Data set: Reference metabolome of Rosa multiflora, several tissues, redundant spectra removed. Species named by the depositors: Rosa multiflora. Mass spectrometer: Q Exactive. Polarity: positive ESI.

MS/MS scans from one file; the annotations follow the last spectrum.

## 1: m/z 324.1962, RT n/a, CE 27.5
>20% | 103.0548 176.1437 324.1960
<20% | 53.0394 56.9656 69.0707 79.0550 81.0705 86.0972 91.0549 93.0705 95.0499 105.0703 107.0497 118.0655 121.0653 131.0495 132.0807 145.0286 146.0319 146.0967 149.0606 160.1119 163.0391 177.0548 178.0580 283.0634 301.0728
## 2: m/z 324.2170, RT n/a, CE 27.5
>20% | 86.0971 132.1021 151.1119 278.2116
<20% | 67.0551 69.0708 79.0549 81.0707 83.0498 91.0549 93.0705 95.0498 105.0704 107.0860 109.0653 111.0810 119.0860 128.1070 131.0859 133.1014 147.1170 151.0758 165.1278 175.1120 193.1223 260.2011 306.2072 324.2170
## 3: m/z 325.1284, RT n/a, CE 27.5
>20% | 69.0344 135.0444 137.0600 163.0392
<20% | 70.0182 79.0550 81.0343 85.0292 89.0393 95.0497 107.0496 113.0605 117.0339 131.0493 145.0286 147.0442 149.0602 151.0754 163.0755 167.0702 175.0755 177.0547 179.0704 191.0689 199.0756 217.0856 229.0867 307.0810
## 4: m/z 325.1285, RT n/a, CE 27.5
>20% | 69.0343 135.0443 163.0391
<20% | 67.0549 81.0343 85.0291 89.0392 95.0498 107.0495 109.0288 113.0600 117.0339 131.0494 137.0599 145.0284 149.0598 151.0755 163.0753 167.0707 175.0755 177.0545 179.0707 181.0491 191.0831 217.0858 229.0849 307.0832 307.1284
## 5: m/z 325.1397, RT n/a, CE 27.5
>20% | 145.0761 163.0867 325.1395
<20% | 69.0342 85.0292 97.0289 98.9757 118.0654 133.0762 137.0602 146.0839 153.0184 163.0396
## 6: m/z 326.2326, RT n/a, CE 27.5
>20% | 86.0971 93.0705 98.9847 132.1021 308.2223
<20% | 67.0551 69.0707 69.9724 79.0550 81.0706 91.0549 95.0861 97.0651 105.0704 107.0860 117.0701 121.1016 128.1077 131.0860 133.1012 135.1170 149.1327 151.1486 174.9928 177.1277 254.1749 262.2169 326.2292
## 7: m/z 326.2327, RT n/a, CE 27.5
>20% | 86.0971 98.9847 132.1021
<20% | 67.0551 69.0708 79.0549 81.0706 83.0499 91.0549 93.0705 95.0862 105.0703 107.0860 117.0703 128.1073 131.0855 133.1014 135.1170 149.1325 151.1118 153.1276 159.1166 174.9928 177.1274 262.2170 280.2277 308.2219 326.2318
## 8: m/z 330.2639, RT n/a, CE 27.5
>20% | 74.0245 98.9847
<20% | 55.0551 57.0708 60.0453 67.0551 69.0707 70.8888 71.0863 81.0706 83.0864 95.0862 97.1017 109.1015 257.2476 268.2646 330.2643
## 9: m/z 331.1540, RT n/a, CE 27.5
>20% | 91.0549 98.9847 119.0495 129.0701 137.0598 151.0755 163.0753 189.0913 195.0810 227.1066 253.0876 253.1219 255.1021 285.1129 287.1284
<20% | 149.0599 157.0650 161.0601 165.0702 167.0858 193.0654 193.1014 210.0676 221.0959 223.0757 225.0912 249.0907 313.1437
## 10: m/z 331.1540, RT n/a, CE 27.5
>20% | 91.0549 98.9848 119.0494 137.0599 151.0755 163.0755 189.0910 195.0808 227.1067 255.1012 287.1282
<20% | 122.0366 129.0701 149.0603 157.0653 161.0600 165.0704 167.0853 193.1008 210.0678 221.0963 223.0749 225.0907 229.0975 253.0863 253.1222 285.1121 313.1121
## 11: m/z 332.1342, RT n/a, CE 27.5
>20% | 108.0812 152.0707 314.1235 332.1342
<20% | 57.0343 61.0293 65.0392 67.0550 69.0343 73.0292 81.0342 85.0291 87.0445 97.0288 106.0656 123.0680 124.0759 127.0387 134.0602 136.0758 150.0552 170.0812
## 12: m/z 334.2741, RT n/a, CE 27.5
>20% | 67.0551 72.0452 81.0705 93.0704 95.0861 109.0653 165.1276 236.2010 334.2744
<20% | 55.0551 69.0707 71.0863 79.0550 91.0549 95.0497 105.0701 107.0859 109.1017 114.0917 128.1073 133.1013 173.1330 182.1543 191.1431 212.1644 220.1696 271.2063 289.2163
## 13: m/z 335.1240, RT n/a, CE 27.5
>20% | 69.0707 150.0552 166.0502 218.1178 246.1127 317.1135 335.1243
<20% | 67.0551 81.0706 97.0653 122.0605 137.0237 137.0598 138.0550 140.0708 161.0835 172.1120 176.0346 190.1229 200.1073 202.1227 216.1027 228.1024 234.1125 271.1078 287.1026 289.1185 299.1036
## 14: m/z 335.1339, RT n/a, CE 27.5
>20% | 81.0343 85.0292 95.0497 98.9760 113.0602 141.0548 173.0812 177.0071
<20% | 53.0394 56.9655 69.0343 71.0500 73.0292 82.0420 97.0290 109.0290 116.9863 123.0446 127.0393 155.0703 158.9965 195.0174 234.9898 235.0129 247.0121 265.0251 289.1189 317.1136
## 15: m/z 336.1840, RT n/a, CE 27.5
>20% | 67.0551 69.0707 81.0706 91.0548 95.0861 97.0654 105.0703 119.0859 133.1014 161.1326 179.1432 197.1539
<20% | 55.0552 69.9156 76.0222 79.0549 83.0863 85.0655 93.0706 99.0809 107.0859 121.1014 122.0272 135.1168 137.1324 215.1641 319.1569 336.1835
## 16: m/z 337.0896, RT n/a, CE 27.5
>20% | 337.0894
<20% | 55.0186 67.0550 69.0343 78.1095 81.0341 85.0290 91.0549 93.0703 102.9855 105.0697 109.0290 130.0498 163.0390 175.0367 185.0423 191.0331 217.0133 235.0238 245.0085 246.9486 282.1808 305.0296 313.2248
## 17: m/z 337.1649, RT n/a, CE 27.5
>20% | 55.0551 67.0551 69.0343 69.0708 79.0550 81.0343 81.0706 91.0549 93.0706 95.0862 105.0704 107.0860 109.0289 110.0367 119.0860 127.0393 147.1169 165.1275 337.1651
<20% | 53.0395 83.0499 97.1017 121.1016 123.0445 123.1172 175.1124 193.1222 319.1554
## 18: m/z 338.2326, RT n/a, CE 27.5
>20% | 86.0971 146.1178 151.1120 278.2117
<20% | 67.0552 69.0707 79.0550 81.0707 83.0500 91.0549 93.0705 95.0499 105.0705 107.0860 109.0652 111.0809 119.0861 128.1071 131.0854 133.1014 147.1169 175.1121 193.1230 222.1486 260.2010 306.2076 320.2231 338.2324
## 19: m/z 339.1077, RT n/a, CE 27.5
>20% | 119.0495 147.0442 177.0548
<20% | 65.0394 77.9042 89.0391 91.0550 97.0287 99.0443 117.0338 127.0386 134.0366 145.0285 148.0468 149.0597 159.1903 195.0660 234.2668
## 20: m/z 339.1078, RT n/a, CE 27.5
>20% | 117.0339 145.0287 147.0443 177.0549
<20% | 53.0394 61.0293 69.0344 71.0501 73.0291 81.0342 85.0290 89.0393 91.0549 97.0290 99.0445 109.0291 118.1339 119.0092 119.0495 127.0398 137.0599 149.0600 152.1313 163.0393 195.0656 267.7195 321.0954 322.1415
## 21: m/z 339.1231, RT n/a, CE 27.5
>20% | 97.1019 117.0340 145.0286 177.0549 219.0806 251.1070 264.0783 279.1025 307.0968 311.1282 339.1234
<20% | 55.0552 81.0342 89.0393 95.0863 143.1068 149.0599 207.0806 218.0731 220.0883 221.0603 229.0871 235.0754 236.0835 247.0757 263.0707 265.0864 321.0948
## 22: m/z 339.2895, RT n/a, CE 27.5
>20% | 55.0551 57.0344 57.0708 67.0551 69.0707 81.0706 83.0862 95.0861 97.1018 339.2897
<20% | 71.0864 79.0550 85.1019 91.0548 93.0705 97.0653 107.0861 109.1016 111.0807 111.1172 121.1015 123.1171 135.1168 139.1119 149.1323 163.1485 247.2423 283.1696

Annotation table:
1 (324.1962): Composition C21H26NO2+; not identified further.
Fragment ions: 324.1960 = C21H26NO2+ precursor; 176.1437 = C12H18N+; 132.0807 = C9H10N+; 131.0495 = C9H7O+; 121.0653 = C8H9O+; 118.0655 = C8H8N+; 107.0497 = C7H7O+; 105.0703 = C8H9+; 103.0548 = C8H7+; 93.0705 = C7H9+; 86.0972 = C5H12N+; 79.0550 = C6H7+
2 (324.2170): [M+H]+ of JA-L-Ile (C18H29NO4); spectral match. CCC=CCC1C(=O)CCC1CC(=O)NC(C(=O)O)C(C)CC No standard was run, so an isomer is possible.
Fragment ions: 324.2170 = C18H30NO4+ precursor; 306.2072 = C18H28NO3+; 278.2116 = C17H28NO2+; 260.2011 = C17H26NO+; 193.1223 = C12H17O2+; 175.1120 = C12H15O+; 165.1278 = C11H17O+; 151.1119 = C10H15O+; 147.1170 = C11H15+; 133.1014 = C10H13+; 132.1021 = C6H14NO2+; 131.0859 = C10H11+; 128.1070 = C7H14NO+; 119.0860 = C9H11+; 111.0810 = C7H11O+; 109.0653 = C7H9O+; 107.0860 = C8H11+; 105.0704 = C8H9+; 95.0498 = C6H7O+; 93.0705 = C7H9+; 91.0549 = C7H7+; 86.0971 = C5H12N+; 83.0498 = C5H7O+; 81.0707 = C6H9+; 79.0549 = C6H7+; 69.0708 = C5H9+; 67.0551 = C5H7+
3 (325.1284): C16H21O7+; most likely C16H20O7 as [M+H]+. No structure assigned.
Fragment ions: 229.0867 = C14H13O3+; 217.0856 = C13H13O3+; 199.0756 = C13H11O2+; 179.0704 = C10H11O3+; 177.0547 = C10H9O3+; 175.0755 = C11H11O2+; 167.0702 = C9H11O3+; 163.0755 = C10H11O2+; 163.0392 = C9H7O3+; 151.0754 = C9H11O2+; 149.0602 = C9H9O2+; 147.0442 = C9H7O2+; 145.0286 = C9H5O2+; 137.0600 = C8H9O2+; 135.0444 = C8H7O2+; 131.0493 = C9H7O+; 117.0339 = C8H5O+; 113.0605 = C6H9O2+; 107.0496 = C7H7O+; 95.0497 = C6H7O+; 89.0393 = C7H5+; 85.0292 = C4H5O2+; 81.0343 = C5H5O+; 79.0550 = C6H7+; 69.0344 = C4H5O+
4 (325.1285): C16H21O7+; most likely C16H20O7 as [M+H]+. No structure assigned.
Fragment ions: 217.0858 = C13H13O3+; 181.0491 = C9H9O4+; 179.0707 = C10H11O3+; 177.0545 = C10H9O3+; 175.0755 = C11H11O2+; 167.0707 = C9H11O3+; 163.0753 = C10H11O2+; 163.0391 = C9H7O3+; 151.0755 = C9H11O2+; 149.0598 = C9H9O2+; 145.0284 = C9H5O2+; 137.0599 = C8H9O2+; 135.0443 = C8H7O2+; 131.0494 = C9H7O+; 117.0339 = C8H5O+; 113.0600 = C6H9O2+; 109.0288 = C6H5O2+; 107.0495 = C7H7O+; 95.0498 = C6H7O+; 89.0392 = C7H5+; 85.0291 = C4H5O2+; 81.0343 = C5H5O+; 69.0343 = C4H5O+; 67.0549 = C5H7+
5 (325.1397): C15H21N2O6+; most likely C15H20N2O6 as [M+H]+. No structure assigned.
Candidates for C15H20N2O6 [M+H]+, with the chance of each: Cc1ccc2nc(COC3OC(CO)C(O)C(O)C3O)[nH]c2c1 (in silico): 14%; not listed: 86%
Fragment ions: 325.1395 = C15H21N2O6+ precursor; 163.0867 = C9H11N2O+; 145.0761 = C9H9N2+; 133.0762 = C8H9N2+
6 (326.2326): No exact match. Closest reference: JA-L-Ile, CCC=CCC1C(=O)CCC1CC(=O)NC(C(=O)O)C(C)CC ([M+H]+ 324.2169), shifted by +2.0157 (+H2). So [M+H]+ of C18H31NO4. The scaffold is a hypothesis.
Fragment ions: 308.2223 = C18H30NO3+; 262.2169 = C17H28NO+; 177.1277 = C12H17O+; 149.1327 = C11H17+; 135.1170 = C10H15+; 133.1012 = C10H13+; 132.1021 = C6H14NO2+; 131.0860 = C10H11+; 128.1077 = C7H14NO+; 121.1016 = C9H13+; 107.0860 = C8H11+; 105.0704 = C8H9+; 97.0651 = C6H9O+; 95.0861 = C7H11+; 93.0705 = C7H9+; 91.0549 = C7H7+; 86.0971 = C5H12N+; 81.0706 = C6H9+; 79.0550 = C6H7+; 69.0707 = C5H9+; 67.0551 = C5H7+
7 (326.2327): Composition C18H32NO4+; not identified further.
Candidates for C18H31NO4 [M+H]+, with the chance of each: N-<9,10-dihydrojasmonoyl>-(S)-isoleucine, CCCCCC1C(=O)CCC1CC(=O)NC(C(=O)O)C(C)CC: 21%; not listed: 79%
Fragment ions: 326.2318 = C18H32NO4+ precursor; 308.2219 = C18H30NO3+; 280.2277 = C17H30NO2+; 262.2170 = C17H28NO+; 177.1274 = C12H17O+; 159.1166 = C12H15+; 153.1276 = C10H17O+; 151.1118 = C10H15O+; 149.1325 = C11H17+; 135.1170 = C10H15+; 133.1014 = C10H13+; 132.1021 = C6H14NO2+; 131.0855 = C10H11+; 128.1073 = C7H14NO+; 107.0860 = C8H11+; 105.0703 = C8H9+; 95.0862 = C7H11+; 93.0705 = C7H9+; 91.0549 = C7H7+; 86.0971 = C5H12N+; 83.0499 = C5H7O+; 81.0706 = C6H9+; 79.0549 = C6H7+; 69.0708 = C5H9+; 67.0551 = C5H7+
8 (330.2639): C18H36NO4+; most likely C18H35NO4 as [M+H]+. No structure assigned.
Fragment ions: 330.2643 = C18H36NO4+ precursor; 257.2476 = C16H33O2+; 95.0862 = C7H11+; 81.0706 = C6H9+; 74.0245 = C2H4NO2+; 60.0453 = C2H6NO+
9 (331.1540): Composition C19H23O5+; not identified further.
Fragment ions: 313.1437 = C19H21O4+; 287.1284 = C17H19O4+; 285.1129 = C17H17O4+; 255.1021 = C16H15O3+; 253.1219 = C17H17O2+; 249.0907 = C17H13O2+; 227.1066 = C15H15O2+; 225.0912 = C15H13O2+; 221.0959 = C16H13O+; 210.0676 = C14H10O2+•; 195.0810 = C14H11O+; 193.1014 = C15H13+; 189.0913 = C12H13O2+; 167.0858 = C13H11+; 165.0702 = C13H9+; 163.0753 = C10H11O2+; 161.0601 = C10H9O2+; 157.0650 = C11H9O+; 151.0755 = C9H11O2+; 149.0599 = C9H9O2+; 137.0598 = C8H9O2+; 129.0701 = C10H9+; 119.0495 = C8H7O+; 91.0549 = C7H7+
10 (331.1540): Composition C19H23O5+; not identified further.
Fragment ions: 287.1282 = C17H19O4+; 285.1121 = C17H17O4+; 255.1012 = C16H15O3+; 253.1222 = C17H17O2+; 253.0863 = C16H13O3+; 227.1067 = C15H15O2+; 225.0907 = C15H13O2+; 221.0963 = C16H13O+; 195.0808 = C14H11O+; 193.1008 = C15H13+; 189.0910 = C12H13O2+; 167.0853 = C13H11+; 165.0704 = C13H9+; 163.0755 = C10H11O2+; 161.0600 = C10H9O2+; 157.0653 = C11H9O+; 151.0755 = C9H11O2+; 149.0603 = C9H9O2+; 137.0599 = C8H9O2+; 129.0701 = C10H9+; 119.0494 = C8H7O+; 91.0549 = C7H7+
11 (332.1342): Composition C14H22NO8+; not identified further.
Fragment ions: 332.1342 = C14H22NO8+ precursor; 314.1235 = C14H20NO7+; 170.0812 = C8H12NO3+; 152.0707 = C8H10NO2+; 136.0758 = C8H10NO+; 134.0602 = C8H8NO+; 124.0759 = C7H10NO+; 108.0812 = C7H10N+; 106.0656 = C7H8N+; 85.0291 = C4H5O2+; 69.0343 = C4H5O+
12 (334.2741): Composition C21H36NO2+; not identified further.
Fragment ions: 334.2744 = C21H36NO2+ precursor; 289.2163 = C19H29O2+; 271.2063 = C19H27O+; 236.2010 = C15H26NO+; 220.1696 = C14H22NO+; 212.1644 = C12H22NO2+; 191.1431 = C13H19O+; 182.1543 = C11H20NO+; 173.1330 = C13H17+; 165.1276 = C11H17O+; 133.1013 = C10H13+; 128.1073 = C7H14NO+; 114.0917 = C6H12NO+; 109.1017 = C8H13+; 109.0653 = C7H9O+; 107.0859 = C8H11+; 105.0701 = C8H9+; 95.0861 = C7H11+; 95.0497 = C6H7O+; 93.0704 = C7H9+; 91.0549 = C7H7+; 81.0705 = C6H9+; 79.0550 = C6H7+; 72.0452 = C3H6NO+; 71.0863 = C5H11+; 69.0707 = C5H9+; 67.0551 = C5H7+; 55.0551 = C4H7+
13 (335.1240): Composition C16H19N2O6+; not identified further.
Fragment ions: 335.1243 = C16H19N2O6+ precursor; 317.1135 = C16H17N2O5+; 299.1036 = C16H15N2O4+; 289.1185 = C15H17N2O4+; 287.1026 = C15H15N2O4+; 271.1078 = C15H15N2O3+; 246.1127 = C14H16NO3+; 234.1125 = C13H16NO3+; 228.1024 = C14H14NO2+; 218.1178 = C13H16NO2+; 216.1027 = C13H14NO2+; 202.1227 = C13H16NO+; 200.1073 = C13H14NO+; 190.1229 = C12H16NO+; 176.0346 = C9H6NO3+; 172.1120 = C12H14N+; 166.0502 = C8H8NO3+; 150.0552 = C8H8NO2+; 140.0708 = C7H10NO2+; 138.0550 = C7H8NO2+; 137.0598 = C8H9O2+; 137.0237 = C7H5O3+; 122.0605 = C7H8NO+; 97.0653 = C6H9O+; 81.0706 = C6H9+; 69.0707 = C5H9+; 67.0551 = C5H7+
14 (335.1339): C14H23O9+; most likely C14H22O9 as [M+H]+. No structure assigned.
Fragment ions: 173.0812 = C8H13O4+; 155.0703 = C8H11O3+; 141.0548 = C7H9O3+; 127.0393 = C6H7O3+; 123.0446 = C7H7O2+; 113.0602 = C6H9O2+; 109.0290 = C6H5O2+; 97.0290 = C5H5O2+; 95.0497 = C6H7O+; 85.0292 = C4H5O2+; 81.0343 = C5H5O+; 73.0292 = C3H5O2+; 71.0500 = C4H7O+; 69.0343 = C4H5O+; 53.0394 = C4H5+
15 (336.1840): C15H30NO5S+; most likely C15H29NO5S as [M+H]+. No structure assigned.
Fragment ions: 336.1835 = C15H30NO5S+ precursor; 319.1569 = C15H27O5S+; 215.1641 = C12H23O3+; 197.1539 = C12H21O2+; 179.1432 = C12H19O+; 161.1326 = C12H17+; 137.1324 = C10H17+; 135.1168 = C10H15+; 133.1014 = C10H13+; 122.0272 = C3H8NO2S+; 121.1014 = C9H13+; 119.0859 = C9H11+; 107.0859 = C8H11+; 105.0703 = C8H9+; 99.0809 = C6H11O+; 97.0654 = C6H9O+; 95.0861 = C7H11+; 93.0706 = C7H9+; 91.0548 = C7H7+; 85.0655 = C5H9O+; 83.0863 = C6H11+; 81.0706 = C6H9+; 79.0549 = C6H7+; 76.0222 = C2H6NS+; 69.0707 = C5H9+; 67.0551 = C5H7+; 55.0552 = C4H7+
16 (337.0896): C14H18NaO8+; most likely C14H18O8 as [M+Na]+. No structure assigned.
Fragment ions: 337.0894 = C14H18NaO8+ precursor; 235.0238 = C11H7O6+; 185.0423 = C6H10NaO5+; 175.0367 = C8H8NaO3+; 163.0390 = C9H7O3+; 109.0290 = C6H5O2+; 105.0697 = C8H9+; 93.0703 = C7H9+; 91.0549 = C7H7+; 85.0290 = C4H5O2+; 81.0341 = C5H5O+; 69.0343 = C4H5O+; 67.0550 = C5H7+; 55.0186 = C3H3O+
17 (337.1649): Composition C18H25O6+; not identified further.
Fragment ions: 337.1651 = C18H25O6+ precursor; 319.1554 = C18H23O5+; 193.1222 = C12H17O2+; 175.1124 = C12H15O+; 165.1275 = C11H17O+; 147.1169 = C11H15+; 127.0393 = C6H7O3+; 123.1172 = C9H15+; 123.0445 = C7H7O2+; 121.1016 = C9H13+; 119.0860 = C9H11+; 110.0367 = C6H6O2+•; 109.0289 = C6H5O2+; 107.0860 = C8H11+; 105.0704 = C8H9+; 97.1017 = C7H13+; 95.0862 = C7H11+; 93.0706 = C7H9+; 91.0549 = C7H7+; 83.0499 = C5H7O+; 81.0706 = C6H9+; 81.0343 = C5H5O+; 79.0550 = C6H7+; 69.0708 = C5H9+; 69.0343 = C4H5O+; 67.0551 = C5H7+; 55.0551 = C4H7+; 53.0395 = C4H5+
18 (338.2326): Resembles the [M+H]+ spectrum of JA-L-Ile (CCC=CCC1C(=O)CCC1CC(=O)NC(C(=O)O)C(C)CC, m/z 324.2169); the precursor differs by +CH2. Likely C19H31NO4, observed as [M+H]+. Likely change: one more CH2 (methylated form or homolog).
Fragment ions: 338.2324 = C19H32NO4+ precursor; 320.2231 = C19H30NO3+; 306.2076 = C18H28NO3+; 278.2117 = C17H28NO2+; 260.2010 = C17H26NO+; 222.1486 = C13H20NO2+; 193.1230 = C12H17O2+; 175.1121 = C12H15O+; 151.1120 = C10H15O+; 147.1169 = C11H15+; 146.1178 = C7H16NO2+; 133.1014 = C10H13+; 131.0854 = C10H11+; 128.1071 = C7H14NO+; 119.0861 = C9H11+; 111.0809 = C7H11O+; 109.0652 = C7H9O+; 107.0860 = C8H11+; 105.0705 = C8H9+; 95.0499 = C6H7O+; 93.0705 = C7H9+; 91.0549 = C7H7+; 86.0971 = C5H12N+; 83.0500 = C5H7O+; 81.0707 = C6H9+; 79.0550 = C6H7+; 69.0707 = C5H9+; 67.0552 = C5H7+
19 (339.1077): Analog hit: 1-Caffeoylquinic acid | O=C(C=Cc1ccc(O)c(O)c1)OC1(C(=O)O)CC(O)C(O)C(O)C1 | [M+H]+ | delta -15.9949 | -O. Likely C16H18O8, observed as [M+H]+. Most simply one oxygen fewer (a deoxy form), position undetermined. The link is tentative.
Fragment ions: 147.0442 = C9H7O2+; 145.0285 = C9H5O2+; 119.0495 = C8H7O+; 117.0338 = C8H5O+; 91.0550 = C7H7+; 89.0391 = C7H5+
20 (339.1078): Composition C16H19O8+; not identified further.
Fragment ions: 177.0549 = C10H9O3+; 149.0600 = C9H9O2+; 147.0443 = C9H7O2+; 145.0287 = C9H5O2+; 127.0398 = C6H7O3+; 119.0495 = C8H7O+; 117.0339 = C8H5O+; 109.0291 = C6H5O2+; 99.0445 = C5H7O2+; 89.0393 = C7H5+; 81.0342 = C5H5O+; 69.0344 = C4H5O+
21 (339.1231): Composition C20H19O5+; not identified further.
Fragment ions: 339.1234 = C20H19O5+ precursor; 311.1282 = C19H19O4+; 307.0968 = C19H15O4+; 279.1025 = C18H15O3+; 265.0864 = C17H13O3+; 264.0783 = C17H12O3+•; 263.0707 = C17H11O3+; 251.1070 = C17H15O2+; 247.0757 = C17H11O2+; 236.0835 = C16H12O2+•; 235.0754 = C16H11O2+; 229.0871 = C14H13O3+; 221.0603 = C15H9O2+; 219.0806 = C16H11O+; 218.0731 = C16H10O+•; 207.0806 = C15H11O+; 177.0549 = C10H9O3+; 149.0599 = C9H9O2+; 145.0286 = C9H5O2+; 117.0340 = C8H5O+; 95.0863 = C7H11+; 89.0393 = C7H5+; 81.0342 = C5H5O+; 55.0552 = C4H7+
22 (339.2895): C21H39O3+; most likely C21H40O4 as [M+H-H2O]+. No structure assigned. Class: Glycerolipids.
Fragment ions: 339.2897 = C21H39O3+ precursor; 247.2423 = C18H31+; 163.1485 = C12H19+; 149.1323 = C11H17+; 139.1119 = C9H15O+; 135.1168 = C10H15+; 123.1171 = C9H15+; 121.1015 = C9H13+; 111.1172 = C8H15+; 111.0807 = C7H11O+; 109.1016 = C8H13+; 107.0861 = C8H11+; 97.1018 = C7H13+; 97.0653 = C6H9O+; 95.0861 = C7H11+; 93.0705 = C7H9+; 91.0548 = C7H7+; 85.1019 = C6H13+; 83.0862 = C6H11+; 81.0706 = C6H9+; 79.0550 = C6H7+; 71.0864 = C5H11+; 69.0707 = C5H9+; 67.0551 = C5H7+; 57.0708 = C4H9+; 57.0344 = C3H5O+; 55.0551 = C4H7+
